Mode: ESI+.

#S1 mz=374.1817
{219.1017  404, 233.1173  313 <C14H17O3+>, 247.0962  367 <C14H15O4+>, 261.1132  432 <C15H17O4+>, 265.1080  386 <C14H17O5+>, 279.1238  749 <C15H19O5+ (loss of C2H9NO3)>, 293.1395  320 <C16H21O5+ (loss of CH7NO3)>, 297.1340  346 <C15H21O6+ (loss of C2H7NO2)>, 307.1187  724 <C16H19O6+ (loss of CH9NO2)>, 311.1503  430 <C16H23O6+ (loss of CH5NO2)>, 321.1346  324 <C17H21O6+ (loss of 2 H2O + NH3)>, 325.1294  706 <C16H21O7+ (loss of CH7NO)>, 339.1448  1000 <C17H23O7+ (loss of H2O + NH3)>, 357.1554  509 <C17H25O8+ (loss of NH3)>}
Interpretation: C17H28NO8+; most likely C17H24O8 as [M+NH4]+. No structure assigned. RT = 326 s

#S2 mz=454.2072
{299.1283  272, 313.1437  301 <C19H21O4+>, 327.1230  273 <C19H19O5+>, 341.1384  437 <C20H21O5+>, 345.1334  290 <C19H21O6+>, 359.1108  271, 359.1494  497 <C20H23O6+ (loss of C2H9NO3)>, 373.1647  449 <C21H25O6+ (loss of CH7NO3)>, 387.1451  433 <C21H23O7+ (loss of CH9NO2)>, 391.1788  360, 401.1560  479, 405.1589  395, 419.1708  1000 <C22H27O8+ (loss of H2O + NH3)>, 437.1849  788}
Interpretation: C22H32NO9+; most likely C22H28O9 as [M+NH4]+. No structure assigned. RT = 328 s

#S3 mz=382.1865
{241.1223  203 <C16H17O2+>, 245.1171  221 <C15H17O3+>, 287.1278  335 <C17H19O4+ (loss of C2H9NO3)>, 301.1435  339 <C18H21O4+ (loss of CH7NO3)>, 305.1384  234 <C17H21O5+ (loss of C2H7NO2)>, 319.1543  455 <C18H23O5+ (loss of CH5NO2)>, 329.1386  257 <C19H21O5+ (loss of 2 H2O + NH3)>, 333.1342  293 <C18H21O6+ (loss of CH7NO)>, 347.1492  877 <C19H23O6+ (loss of H2O + NH3)>, 350.1245  256, 350.1605  218 <C18H24NO6+ (loss of CH4O)>, 365.1216  199, 365.1597  1000 <C19H25O7+ (loss of NH3)>, 382.1865  431 <C19H28NO7+ (precursor)>}
Interpretation: The ion is C19H28NO7+. RT = 331 s

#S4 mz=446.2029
{273.1124  583, 291.1230  486, 301.1073  456 <C17H17O5+>, 319.1183  636 <C17H19O6+>, 333.1338  703 <C18H21O6+>, 337.1282  428 <C17H21O7+>, 347.1127  437 <C18H19O7+ (loss of C2H13NO3)>, 351.1442  738 <C18H23O7+ (loss of C2H9NO3)>, 361.1282  506 <C19H21O7+ (loss of CH11NO3)>, 365.1610  391 <C19H25O7+ (loss of CH7NO3)>, 379.1391  1000 <C19H23O8+ (loss of CH9NO2)>, 393.1520  562, 397.1513  706 <C19H25O9+ (loss of CH7NO)>, 411.1666  887 <C20H27O9+ (loss of H2O + NH3)>}
Interpretation: C20H32NO10+; most likely C20H28O10 as [M+NH4]+. No structure assigned. RT = 332 s

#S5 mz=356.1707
{162.0911  393 <C10H12NO+>, 194.1175  399 <C11H16NO2+>, 222.1127  674 <C12H16NO3+>, 254.1388  1000 <C13H20NO4+>, 261.1123  441 <C15H17O4+ (loss of C2H9NO3)>, 279.1223  362 <C15H19O5+ (loss of C2H7NO2)>, 293.1385  445 <C16H21O5+ (loss of CH5NO2)>, 296.1494  946 <C15H22NO5+ (loss of C2H4O2)>, 307.1177  463 <C16H19O6+ (loss of CH7NO)>, 321.1333  704 <C17H21O6+ (loss of H2O + NH3)>, 321.1703  392, 324.1452  545 <C16H22NO6+ (loss of CH4O)>, 339.1440  849 <C17H23O7+ (loss of NH3)>, 356.1709  373 <C17H26NO7+ (precursor)>}
Interpretation: The ion is C17H26NO7+. RT = 332 s

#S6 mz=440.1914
{299.1281  372 <C18H19O4+>, 317.1387  311 <C18H21O5+>, 327.1229  405 <C19H19O5+>, 345.1333  666 <C19H21O6+ (loss of C2H9NO3)>, 359.1488  410 <C20H23O6+ (loss of CH7NO3)>, 363.1440  487 <C19H23O7+ (loss of C2H7NO2)>, 373.1274  435 <C20H21O7+ (loss of CH9NO2)>, 377.1592  526 <C20H25O7+ (loss of CH5NO2)>, 387.1355  312, 387.1857  381, 391.1367  554, 405.1537  1000 <C21H25O8+ (loss of H2O + NH3)>, 405.1931  390, 423.1618  803}
Interpretation: The ion is C21H30NO9+. RT = 333 s

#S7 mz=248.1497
{93.0701  88 <C7H9+>, 111.0807  59 <C7H11O+>, 121.0649  62 <C8H9O+>, 139.0752  743 <C8H11O2+>, 153.0910  51 <C9H13O2+ (loss of C2H9NO3)>, 167.0702  1000 <C9H11O3+ (loss of C2H11NO2)>, 171.1014  78 <C9H15O3+ (loss of C2H7NO2)>, 185.0807  80 <C9H13O4+ (loss of C2H9NO)>, 199.0962  446 <C10H15O4+ (loss of CH7NO)>, 217.1072  37}
Interpretation: C11H22NO5+; most likely C11H18O5 as [M+NH4]+. No structure assigned. RT = 334 s

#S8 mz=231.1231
{55.0179  32, 93.0701  180 <C7H9+>, 111.0806  124 <C7H11O+>, 121.0648  108 <C8H9O+>, 139.0751  1000 <C8H11O2+ (loss of C3H8O3)>, 153.0909  56 <C9H13O2+ (loss of C2H6O3)>, 157.0859  37, 167.0701  801 <C9H11O3+ (loss of C2H8O2)>, 171.1015  62 <C9H15O3+ (loss of C2H4O2)>, 185.0806  70 <C9H13O4+ (loss of C2H6O)>, 199.0961  91 <C10H15O4+ (loss of CH4O)>}
Interpretation: C11H19O5+; most likely C11H18O5 as [M+H]+. No structure assigned. RT = 334 s.
Chance of each structure for C11H18O5 [M+H]+: dimethyl 4-oxononanedioate, COC(=O)CCCCC(=O)CCC(=O)OC: 0.18 | something else: 0.82

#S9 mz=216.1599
{57.0337  232 <C3H5O+>, 105.0701  33, 107.0858  93 <C8H11+>, 119.0856  33, 121.1013  134 <C9H13+ (loss of C2H9NO3)>, 125.0961  54 <C8H13O+ (loss of C3H9NO2)>, 135.1167  132 <C10H15+ (loss of CH7NO3)>, 145.1012  93 <C11H13+ (loss of H9NO3)>, 163.1116  630 <C11H15O+ (loss of 2 H2O + NH3)>, 181.1221  1000 <C11H17O2+ (loss of H2O + NH3)>, 199.1326  369 <C11H19O3+ (loss of NH3)>}
Interpretation: C11H22NO3+; most likely C11H18O3 as [M+NH4]+. No structure assigned. RT = 336 s.
Chance of each structure for C11H18O3 [M+NH4]+: CCC(=O)CCCCC1CCC(=O)O1 (in silico): 0.13 | 5-(6-oxoheptyl)oxolan-2-one, CC(=O)CCCCCC1CCC(=O)O1: 0.06 | something else: 0.81

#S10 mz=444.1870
{289.1069  513, 303.1228  537 <C17H19O5+>, 317.1022  542 <C17H17O6+>, 331.1175  610 <C18H19O6+>, 331.1547  530 <C19H23O5+>, 349.1278  977 <C18H21O7+ (loss of C2H9NO3)>, 367.1384  574 <C18H23O8+ (loss of C2H7NO2)>, 377.1226  737 <C19H21O8+ (loss of CH9NO2)>, 377.1606  534, 391.1797  485, 395.1303  972, 409.1481  1000 <C20H25O9+ (loss of H2O + NH3)>, 409.1877  538, 427.1531  554}
Interpretation: C20H30NO10+; most likely C20H26O10 as [M+NH4]+. No structure assigned. RT = 337 s

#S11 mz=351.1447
{203.1064  191 <C13H15O2+>, 213.0913  190 <C14H13O2+>, 227.1072  183 <C15H15O2+>, 231.1007  212 <C14H15O3+>, 245.1168  240 <C15H17O3+>, 259.0973  164 <C15H15O4+ (loss of C3H8O3)>, 259.1335  157 <C16H19O3+ (loss of C2H4O4)>, 273.1124  321 <C16H17O4+ (loss of C2H6O3)>, 291.1236  229 <C16H19O5+ (loss of C2H4O2)>, 305.1380  179 <C17H21O5+ (loss of CH2O2)>, 319.1191  260 <C17H19O6+ (loss of CH4O)>, 333.1340  217 <C18H21O6+ (loss of H2O)>, 333.1700  250, 351.1431  1000 <C18H23O7+ (precursor)>}
Interpretation: The ion is C18H23O7+. RT = 338 s

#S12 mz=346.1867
{107.0494  348 <C7H7O+>, 121.0649  125 <C8H9O+>, 135.0440  128 <C8H7O2+>, 149.0597  895 <C9H9O2+>, 153.0546  271 <C8H9O3+>, 167.0702  942 <C9H11O3+>, 181.0858  405 <C10H13O3+>, 205.0858  192, 219.1016  130 <C13H15O3+>, 247.0965  610 <C14H15O4+ (loss of C2H13NO3)>, 265.1069  257 <C14H17O5+ (loss of C2H11NO2)>, 279.1227  1000 <C15H19O5+ (loss of CH9NO2)>, 297.1330  144 <C15H21O6+ (loss of CH7NO)>, 311.1491  223 <C16H23O6+ (loss of H2O + NH3)>}
Interpretation: C16H28NO7+; most likely C16H24O7 as [M+NH4]+. No structure assigned. RT = 340 s

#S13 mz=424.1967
{229.1232  245 <C15H17O2+>, 283.1330  259 <C18H19O3+>, 311.1285  248 <C19H19O4+>, 329.1386  479 <C19H21O5+ (loss of C2H9NO3)>, 343.1539  325 <C20H23O5+ (loss of CH7NO3)>, 347.1497  248 <C19H23O6+ (loss of C2H7NO2)>, 357.1333  285 <C20H21O6+ (loss of CH9NO2)>, 361.1648  470 <C20H25O6+ (loss of CH5NO2)>, 371.1480  297 <C21H23O6+ (loss of 2 H2O + NH3)>, 375.1440  448 <C20H23O7+ (loss of CH7NO)>, 389.1591  846 <C21H25O7+ (loss of H2O + NH3)>, 389.1978  249, 407.1703  1000 <C21H27O8+ (loss of NH3)>, 424.1974  413 <C21H30NO8+ (precursor)>}
Interpretation: C21H30NO8+; most likely C21H26O8 as [M+NH4]+. No structure assigned. RT = 341 s

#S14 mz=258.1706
{111.0807  515 <C7H11O+>, 113.0599  1000 <C6H9O2+>, 121.1013  48 <C9H13+>, 177.1274  90 <C12H17O+ (loss of CH7NO3)>, 195.1378  149 <C12H19O2+ (loss of CH5NO2)>, 205.1223  114 <C13H17O2+ (loss of 2 H2O + NH3)>, 223.1330  438 <C13H19O3+ (loss of H2O + NH3)>, 241.1435  407 <C13H21O4+ (loss of NH3)>, 258.1707  74 <C13H24NO4+ (precursor)>}
Interpretation: The ion is C13H24NO4+. RT = 343 s

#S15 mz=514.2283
{114.0917  1000, 242.1750  606 <C13H24NO3+>, 341.1391  253, 355.2587  615, 369.1331  255 <C21H21O6+>, 387.1461  260 <C21H23O7+>, 401.1609  278 <C22H25O7+>, 419.1763  373, 429.1518  288, 447.1729  384 <C19H29NO11+•>, 461.1770  322, 465.1881  322, 479.1923  374 <C24H31O10+ (loss of H2O + NH3)>, 497.2082  270}
Interpretation: The ion is C24H36NO11+. RT = 345 s

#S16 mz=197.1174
{93.0701  32, 95.0858  40, 105.0702  35, 109.0651  33, 109.1014  39, 119.0857  120 <C9H11+ (loss of C2H6O3)>, 123.0806  1000, 137.0960  594 <C9H13O+ (loss of C2H4O2)>, 147.0805  67 <C10H11O+ (loss of CH6O2)>, 165.0910  765 <C10H13O2+ (loss of CH4O)>, 179.1066  41 <C11H15O2+ (loss of H2O)>, 197.1170  270 <C11H17O3+ (precursor)>}
Interpretation: The ion is C11H17O3+. RT = 349 s

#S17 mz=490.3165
{93.0702  39 <C7H9+>, 109.0651  30, 110.0967  942 <C7H12N+>, 416.3153  87 <C26H42NO3+ (loss of C2H2O3)>, 472.3052  356 <C28H42NO5+ (loss of H2O)>, 490.3159  1000 <C28H44NO6+ (precursor)>}
Interpretation: The ion is C28H44NO6+. RT = 351 s

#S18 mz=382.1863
{59.0494  1000 <C3H7O+>, 115.0756  518 <C6H11O2+>, 117.0913  393 <C6H13O2+>, 287.1279  414 <C17H19O4+ (loss of C2H9NO3)>, 301.1435  347 <C18H21O4+ (loss of CH7NO3)>, 305.1384  338 <C17H21O5+ (loss of C2H7NO2)>, 315.1230  318 <C18H19O5+ (loss of CH9NO2)>, 319.1543  548 <C18H23O5+ (loss of CH5NO2)>, 333.1335  378 <C18H21O6+ (loss of CH7NO)>, 347.1491  965 <C19H23O6+ (loss of H2O + NH3)>, 347.1864  316, 350.1603  305 <C18H24NO6+ (loss of CH4O)>, 365.1597  994 <C19H25O7+ (loss of NH3)>, 382.1869  510 <C19H28NO7+ (precursor)>}
Interpretation: The ion is C19H28NO7+. RT = 351 s

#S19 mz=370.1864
{247.1334  275 <C15H19O3+>, 257.1174  316 <C16H17O3+>, 275.1287  573 <C16H19O4+ (loss of C2H9NO3)>, 289.1445  330 <C17H21O4+ (loss of CH7NO3)>, 293.1394  400 <C16H21O5+ (loss of C2H7NO2)>, 303.1237  405 <C17H19O5+ (loss of CH9NO2)>, 307.1549  575 <C17H23O5+ (loss of CH5NO2)>, 317.1394  364 <C18H21O5+ (loss of 2 H2O + NH3)>, 321.1348  619 <C17H21O6+ (loss of CH7NO)>, 335.1499  1000 <C18H23O6+ (loss of H2O + NH3)>, 335.1869  297, 353.1227  285, 353.1607  979 <C18H25O7+ (loss of NH3)>, 370.1853  319 <C18H28NO7+ (precursor)>}
Interpretation: C18H28NO7+; most likely C18H24O7 as [M+NH4]+. No structure assigned. RT = 354 s

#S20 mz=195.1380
{81.0699  206 <C6H9+>, 93.0701  332 <C7H9+>, 107.0857  276 <C8H11+ (loss of C4H8O2)>, 119.0856  614 <C9H11+ (loss of C3H8O2)>, 121.0648  993 <C8H9O+ (loss of C4H10O)>, 121.1012  345 <C9H13+ (loss of C3H6O2)>, 133.1011  220 <C10H13+ (loss of C2H6O2)>, 135.0803  335 <C9H11O+ (loss of C3H8O)>, 135.1167  936 <C10H15+ (loss of C2H4O2)>, 137.0958  215 <C9H13O+ (loss of C3H6O)>, 149.1324  272 <C11H17+ (loss of CH2O2)>, 159.1167  302 <C12H15+ (loss of 2 H2O)>, 177.1271  727 <C12H17O+ (loss of H2O)>, 195.1374  1000 <C12H19O2+ (precursor)>}
Interpretation: The ion is C12H19O2+. RT = 356 s

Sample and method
Listed for the study as a whole: environmental samples, Synechococcus
Acquired on: Q Exactive
Material: marine DOM extract only
Method: positive mode, Q Exactive, MS2 DDA
Dataset: DOM LCMS Interlab Ring Trial - Lab 2
Tags: Interlab DOM LCMS ring trial
